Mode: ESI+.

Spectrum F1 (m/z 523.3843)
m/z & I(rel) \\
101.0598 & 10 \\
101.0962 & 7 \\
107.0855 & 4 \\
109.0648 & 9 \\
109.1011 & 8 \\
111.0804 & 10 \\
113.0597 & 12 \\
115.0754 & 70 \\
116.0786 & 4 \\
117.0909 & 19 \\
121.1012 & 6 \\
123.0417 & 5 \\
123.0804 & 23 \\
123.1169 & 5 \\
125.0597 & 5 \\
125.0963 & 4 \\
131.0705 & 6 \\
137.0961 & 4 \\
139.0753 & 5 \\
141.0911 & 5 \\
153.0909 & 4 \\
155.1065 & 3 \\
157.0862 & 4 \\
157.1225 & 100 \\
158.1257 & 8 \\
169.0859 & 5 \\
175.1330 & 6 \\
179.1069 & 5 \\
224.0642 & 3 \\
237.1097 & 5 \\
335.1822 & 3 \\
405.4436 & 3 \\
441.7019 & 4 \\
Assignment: Composition C27H55O9+; not identified further. Another ion of the same compound would help confirm this. It comes off at 7.0 min.
Peak assignments: 101.0598: C5H9O2+; 101.0962: C6H13O+; 109.0648: C7H9O+; 109.1011: C8H13+; 111.0804: C7H11O+; 113.0597: C6H9O2+; 115.0754: C6H11O2+; 117.0909: C6H13O2+; 121.1012: C9H13+; 123.0804: C8H11O+; 123.1169: C9H15+; 125.0597: C7H9O2+; 131.0705: C6H11O3+; 139.0753: C8H11O2+; 141.0911: C8H13O2+; 157.0862: C8H13O3+; 157.1225: C9H17O2+; 169.0859: C9H13O3+; 175.1330: C9H19O3+; 179.1069: C11H15O2+

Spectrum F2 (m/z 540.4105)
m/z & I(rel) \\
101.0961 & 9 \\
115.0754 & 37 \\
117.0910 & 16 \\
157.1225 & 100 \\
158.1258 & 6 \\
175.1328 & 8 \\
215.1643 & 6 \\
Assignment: Likely formula C27H54O9 ([M+NH4]+, ion C27H58NO9+). It comes off at 7.1 min.
Peak assignments: 101.0961: C6H13O+; 115.0754: C6H11O2+; 117.0910: C6H13O2+; 157.1225: C9H17O2+; 175.1328: C9H19O3+; 215.1643: C12H23O3+
Ranked candidates for C27H54O9 [M+NH4]+: C=CCOCC(C)OCC(C)OCC(C)OCC(C)OCC(C)OCC(C)OCC(C)OCC(C)O (in silico): 14%; C=CCOC(C)COC(C)COC(C)COC(C)COC(C)COC(C)COC(C)COC(C)CO (in silico): 4%; not listed: 82%

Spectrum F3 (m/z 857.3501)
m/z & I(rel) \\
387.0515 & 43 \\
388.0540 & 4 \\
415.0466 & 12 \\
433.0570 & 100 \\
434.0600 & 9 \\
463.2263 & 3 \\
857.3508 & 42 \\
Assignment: No annotation. It comes off at 7.2 min.

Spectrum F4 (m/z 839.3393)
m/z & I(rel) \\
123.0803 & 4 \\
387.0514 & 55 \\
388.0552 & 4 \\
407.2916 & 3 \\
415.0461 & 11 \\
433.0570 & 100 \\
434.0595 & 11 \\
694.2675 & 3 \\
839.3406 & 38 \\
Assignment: Unassigned. It comes off at 7.2 min.

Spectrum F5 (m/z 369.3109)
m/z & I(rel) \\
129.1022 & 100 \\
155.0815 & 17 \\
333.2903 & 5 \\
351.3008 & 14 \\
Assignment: Likely formula C21H40N2O3 ([M+H]+, ion C21H41N2O3+). It comes off at 7.3 min.
Peak assignments: 129.1022: C6H13N2O+; 155.0815: C7H11N2O2+; 333.2903: C21H37N2O+ loss of 2 H2O; 351.3008: C21H39N2O2+ loss of H2O
Ranked candidates for C21H40N2O3 [M+H]+: CCCCCCCCCCCC(O)C(C)C(=O)NC1CCCCNC1=O (in silico): 10%; CCCCCCCCCCCCC(O)CC(=O)NC1CCCCNC1=O (in silico): 3%; not listed: 87%

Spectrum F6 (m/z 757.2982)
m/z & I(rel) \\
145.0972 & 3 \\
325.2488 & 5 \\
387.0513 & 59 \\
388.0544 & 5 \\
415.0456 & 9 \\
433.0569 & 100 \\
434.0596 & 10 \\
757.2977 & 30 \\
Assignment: Unassigned. It comes off at 7.5 min.

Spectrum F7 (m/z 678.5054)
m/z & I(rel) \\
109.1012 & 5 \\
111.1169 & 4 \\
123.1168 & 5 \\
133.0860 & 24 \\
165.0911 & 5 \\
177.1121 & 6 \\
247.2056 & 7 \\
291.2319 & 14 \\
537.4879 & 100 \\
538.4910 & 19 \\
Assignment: Lipid: PE 31:0 (C36H72NO8P, [M+H]+). Only the total of carbons and double bonds is known. It comes off at 7.6 min.
Peak assignments: 109.1012: C8H13+; 111.1169: C8H15+; 123.1168: C9H15+; 165.0911: C10H13O2+; 247.2056: C17H27O+; 291.2319: C19H31O2+; 537.4879: C34H65O4+

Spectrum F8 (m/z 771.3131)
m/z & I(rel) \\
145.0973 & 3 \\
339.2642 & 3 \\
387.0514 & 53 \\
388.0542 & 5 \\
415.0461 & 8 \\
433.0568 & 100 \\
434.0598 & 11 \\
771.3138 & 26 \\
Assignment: Unassigned. It comes off at 7.7 min.

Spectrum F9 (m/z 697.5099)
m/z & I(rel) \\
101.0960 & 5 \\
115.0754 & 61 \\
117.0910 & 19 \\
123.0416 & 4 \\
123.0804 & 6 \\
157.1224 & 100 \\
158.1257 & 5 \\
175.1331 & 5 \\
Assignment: No confident match or formula. It comes off at 7.7 min.

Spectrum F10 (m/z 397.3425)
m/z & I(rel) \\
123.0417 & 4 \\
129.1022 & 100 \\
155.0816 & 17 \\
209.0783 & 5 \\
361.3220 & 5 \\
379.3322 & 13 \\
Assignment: Likely formula C23H44N2O3 ([M+H]+, ion C23H45N2O3+). It comes off at 7.9 min.
Peak assignments: 129.1022: C6H13N2O+; 155.0816: C7H11N2O2+; 361.3220: C23H41N2O+ loss of 2 H2O; 379.3322: C23H43N2O2+ loss of H2O
Ranked candidates for C23H44N2O3 [M+H]+: CCCCCCCCCCCCCC(O)C(C)C(=O)NC1CCCCNC1=O (in silico): 9%; not listed: 91%

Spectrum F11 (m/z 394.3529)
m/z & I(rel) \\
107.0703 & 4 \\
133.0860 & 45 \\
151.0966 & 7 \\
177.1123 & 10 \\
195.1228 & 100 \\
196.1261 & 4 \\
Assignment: Likely formula C21H44O5 ([M+NH4]+, ion C21H48NO5+). It comes off at 8.1 min.
Peak assignments: 107.0703: C4H11O3+; 151.0966: C6H15O4+; 195.1228: C8H19O5+
Ranked candidates for C21H44O5 [M+NH4]+: 2-[2-[2-(2-tridecoxyethoxy)ethoxy]ethoxy]ethanol, CCCCCCCCCCCCCOCCOCCOCCOCCO: 43%; 2-[2-[2-(2-tridecan-7-yloxyethoxy)ethoxy]ethoxy]ethanol, CCCCCCC(CCCCCC)OCCOCCOCCOCCO: 3%; CCCCCCCCCCCC(C)OCCOCCOCCOCCO (in silico): 3%; not listed: 51%

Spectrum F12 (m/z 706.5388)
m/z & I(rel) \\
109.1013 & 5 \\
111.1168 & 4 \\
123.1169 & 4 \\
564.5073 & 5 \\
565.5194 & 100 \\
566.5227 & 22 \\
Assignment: Lipid: PE 33:0 (C38H76NO8P, [M+H]+). Only the total of carbons and double bonds is known. It comes off at 8.3 min.
Peak assignments: 109.1013: C8H13+; 565.5194: C36H69O4+

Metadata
Source: Streptomyces sp.
Instrument: Q Exactive
Sample metadata: material: culture extract; time: 14 days; medium: ISP-2 agar; extract: methanol; method: C18 reversed phase, positive mode DDA, Q Exactive
Study: 100 actinobacteria strains in ISP-2 media
Tags: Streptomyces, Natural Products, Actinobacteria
